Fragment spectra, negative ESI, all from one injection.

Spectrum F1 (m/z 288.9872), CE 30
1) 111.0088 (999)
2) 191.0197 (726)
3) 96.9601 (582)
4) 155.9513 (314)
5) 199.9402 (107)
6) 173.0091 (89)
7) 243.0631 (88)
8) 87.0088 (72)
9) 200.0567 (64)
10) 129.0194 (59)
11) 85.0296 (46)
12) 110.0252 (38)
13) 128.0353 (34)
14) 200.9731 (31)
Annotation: Composition C6H9O11S-; not identified further. Confidence 0.98. RT 0.9 min.
Annotated peaks: 191.0197 C6H7O7- (loss of H2O4S) | 129.0194 C5H5O4- | 111.0088 C5H3O3- | 96.9601 HO4S- | 87.0088 C3H3O3- | 85.0296 C4H5O2-

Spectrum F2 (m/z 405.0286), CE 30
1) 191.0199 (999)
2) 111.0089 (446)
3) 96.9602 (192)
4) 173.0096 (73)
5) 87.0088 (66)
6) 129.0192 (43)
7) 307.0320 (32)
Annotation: Ion C18H13O9S-; neutral C18H14O9S, RDBE 12; structure open. RT 0.9 min.
Annotated peaks: 191.0199 C6H7O7- | 173.0096 C6H5O6- | 129.0192 C5H5O4- | 111.0089 C5H3O3- | 96.9602 HO4S- | 87.0088 C3H3O3-

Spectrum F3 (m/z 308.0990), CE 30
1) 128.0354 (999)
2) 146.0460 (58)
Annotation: C11H18NO9-; most likely C11H19NO9 as [M-H]-. No structure assigned. Confidence 0.99. RT 0.9 min.
Candidates for C11H19NO9 [M-H]-, with the chance of each: NC(CCC(=O)OC1OC(CO)C(O)C(O)C1O)C(=O)O (6%) | NC(CCC(=O)OC(C=O)C(O)C(O)C(O)CO)C(=O)O (4%) | NC(CCC(=O)OCC1(O)OC(CO)C(O)C1O)C(=O)O (in silico) (3%) | other (87%)
Annotated peaks: 146.0460 C5H8NO4- | 128.0354 C5H6NO3-

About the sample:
Sample origin: Lacticaseibacillus casei
Acquired on: Thermo Orbitrap Exploris 120
Sample: genotype: evolved strain; treatment: hydrogen peroxide oxidative stress; medium: MRS; time: 2 hours; material: bacterial cells; method: negative ion mode, reversed phase; dose: 1.5 mM
Project: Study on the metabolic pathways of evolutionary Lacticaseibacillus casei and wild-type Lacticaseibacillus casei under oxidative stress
